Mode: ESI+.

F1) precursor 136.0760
136.0760 25 C8H10NO+ (precursor)
128.9508 5
119.0493 2
92.0574 7
91.0542 100 C7H7+ loss of CH3NO
55.9349 3
Assignment: Composition C8H10NO+; not identified further. Class: Benzene and substituted derivatives. (p = 0.99). Eluted at 109 s.

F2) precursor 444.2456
329.1822 28 C14H25N4O5+
256.1293 27 C11H18N3O4+
228.1344 14 C10H18N3O3+
171.1129 41 C8H15N2O2+
159.0765 27 C6H11N2O3+
143.1181 100 C7H15N2O+
131.0818 19 C5H11N2O2+
116.0708 65 C5H10NO2+
86.0965 51 C5H12N+
70.0654 43 C4H8N+
Assignment: Ion C19H34N5O7+, likely [M+H]+ of C19H33N5O7; structure open. Class: Polypeptides. (p = 0.99). Eluted at 117 s.

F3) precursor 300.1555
284.1026 26
225.1235 20 C11H17N2O3+ loss of C2H5NO2
197.1289 68 C10H17N2O2+
157.1337 24 C8H17N2O+
130.0654 36 C9H8N+
116.0708 37 C5H10NO2+
86.0965 100 C5H12N+
84.0809 29 C5H10N+
84.0445 19 C4H6NO+
70.0654 35 C4H8N+
Assignment: Best ion formula, uncertain: C13H22N3O5+. (p = 0.63). Eluted at 118 s.

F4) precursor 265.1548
265.1547 3 C14H21N2O3+ (precursor)
166.0864 20 C9H12NO2+ (*NC(Cc1ccccc1)C(=O)O)
120.0810 14 C8H10N+ phenylalanine immonium
86.0965 2 C5H12N+
74.0603 5
73.0844 5
72.0810 100 C4H10N+ valine immonium
55.0547 6 C4H7+
Assignment: [M+H]+ of Valylphenylalanine (C14H20N2O3); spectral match. c1ccc(CC(NC(=O)C(N)C(C)C)C(=O)O)cc1. Eluted at 119 s.

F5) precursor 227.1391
227.1389 100 C11H19N2O3+ (precursor)
199.1445 8 C10H19N2O2+ loss of CO
181.1337 16 C10H17N2O+ loss of CH2O2
181.0972 7 C9H13N2O2+ loss of C2H6O
153.1387 12 C9H17N2+ loss of C2H2O3
114.0551 12 C5H8NO2+
86.0965 90 C5H12N+
86.0601 35 C4H8NO+
70.0654 26 C4H8N+
68.0498 12 C4H6N+
Assignment: Ion C11H19N2O3+, likely [M+H]+ of C11H18N2O3; structure open. (p = 0.95). Eluted at 123 s.
Possible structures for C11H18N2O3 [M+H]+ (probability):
- CC(C)CC1NC(=O)C2C(O)CCN2C1=O, p=27%
- cyclo(L-Leu-L-4-Hyp), CC(C)CC1NC(=O)C2CC(O)CN2C1=O, p=12%
- cyclo(2-Hydroxy-Pro-Leu), CC(C)CC1NC(=O)C2(O)CCCN2C1=O, p=9%
- CCC(C)C1NC(=O)C2C(O)CCN2C1=O, p=6%
- CC(C)CC1N=C(O)C2CCC(O)N2C1=O, p=6%
- not listed, p=40%

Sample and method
Organism or sample type: Prevotella stercorea
Mass spectrometer: Q Exactive
Preparation in this study: Bacterial cultures extracted from growth medium, analysed by untargeted LC-MS/MS on a Q Exactive.
Treatment: no bile acids (control)
Material: bacterial culture
Strain: G000235885 | Leyella stercorea DSM 18206
Time: 72 h
Study: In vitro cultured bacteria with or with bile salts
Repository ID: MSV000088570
